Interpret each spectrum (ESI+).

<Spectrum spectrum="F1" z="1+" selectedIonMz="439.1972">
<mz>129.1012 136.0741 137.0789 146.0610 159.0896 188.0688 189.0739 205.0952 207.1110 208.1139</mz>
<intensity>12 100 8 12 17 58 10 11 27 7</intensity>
<label>"C6H13N2O+" "C8H10NO+" "" "" "C10H11N2+" "C11H10NO2+" "" "C11H13N2O2+" "C11H15N2O2+" ""</label>
</Spectrum>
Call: Ion C23H27N4O5+, likely [M+H]+ of C23H26N4O5; structure open. Class: Polypeptides. Confidence 0.98. Observed at 187 s.
Possible structures for C23H26N4O5 [M+H]+ (probability): 0.44 CC(N)C(=O)NC(Cc1ccc(O)cc1)C(=O)NC(Cc1c[nH]c2ccccc12)C(=O)O; 0.56 other

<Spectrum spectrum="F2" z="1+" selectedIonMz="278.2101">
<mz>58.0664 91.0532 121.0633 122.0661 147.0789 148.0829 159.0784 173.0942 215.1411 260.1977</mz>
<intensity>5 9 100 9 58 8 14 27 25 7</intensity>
<label>"" "" "C8H9O+ (loss of C9H19NO)" "" "C10H11O+ (loss of C7H17NO)" "" "" "" "C15H19O+ (loss of C2H9NO)" "C17H26NO+ (loss of H2O)"</label>
</Spectrum>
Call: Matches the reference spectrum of Venlafaxine. Formula C17H27NO2, ion [M+H]+, structure COc1ccc(C(CN(C)C)C2(O)CCCCC2)cc1. (Phenol ethers). Observed at 214 s.

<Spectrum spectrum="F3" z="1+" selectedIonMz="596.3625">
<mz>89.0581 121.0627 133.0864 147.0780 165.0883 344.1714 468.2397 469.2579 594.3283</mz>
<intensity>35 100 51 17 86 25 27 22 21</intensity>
<label>"C4H9O2+" "C8H9O+" "" "C10H11O+" "C10H13O2+" "" "C20H38NO11+ (loss of C8H16O)" "C21H41O11+ (loss of C7H13NO)" ""</label>
</Spectrum>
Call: The ion is C28H54NO12+. Class: Phenol ethers. Confidence 0.99. Observed at 272 s.

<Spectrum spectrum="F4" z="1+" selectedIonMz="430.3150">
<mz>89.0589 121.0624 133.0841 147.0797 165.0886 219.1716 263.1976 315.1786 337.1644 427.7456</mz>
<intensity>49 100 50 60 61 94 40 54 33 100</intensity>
<label>"" "C8H9O+" "" "C10H11O+" "C10H13O2+" "C15H23O+" "" "C16H27O6+ (loss of C7H17N)" "" ""</label>
</Spectrum>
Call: Ion C23H44NO6+, likely [M+NH4]+ of C23H40O6; structure open. Confidence 0.93. Observed at 382 s.

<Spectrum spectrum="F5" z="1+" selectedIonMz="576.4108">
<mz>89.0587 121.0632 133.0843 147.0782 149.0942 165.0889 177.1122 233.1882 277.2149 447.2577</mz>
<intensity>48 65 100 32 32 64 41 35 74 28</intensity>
<label>"C4H9O2+" "C8H9O+" "C6H13O3+" "C10H11O+" "C10H13O+" "C10H13O2+" "C11H15NO+•" "C16H25O+" "C18H29O2+" ""</label>
</Spectrum>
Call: The ion is C30H58NO9+. Confidence 1.00. Observed at 403 s.

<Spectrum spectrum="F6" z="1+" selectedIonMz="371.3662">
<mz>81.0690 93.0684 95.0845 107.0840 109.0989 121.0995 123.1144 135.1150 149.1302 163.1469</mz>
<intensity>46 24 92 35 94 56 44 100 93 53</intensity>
<label>"C6H9+" "C7H9+" "C7H11+" "C8H11+" "C8H13+" "C9H13+" "" "C10H15+" "C11H17+" "C12H19+"</label>
</Spectrum>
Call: The ion is C27H47+. Class: Steroids and steroid derivatives. Confidence 1.00. Observed at 633 s.

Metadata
Source: Homo sapiens
MS platform: maXis
Preparation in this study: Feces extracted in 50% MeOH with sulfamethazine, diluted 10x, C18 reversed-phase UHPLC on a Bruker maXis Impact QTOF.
Run details: clinical group: HIV infection with opioid and methamphetamine addiction; method: C18 RP-UHPLC, Bruker maXis Impact; extract: 50% methanol; material: feces; treatment: no buffer
Project: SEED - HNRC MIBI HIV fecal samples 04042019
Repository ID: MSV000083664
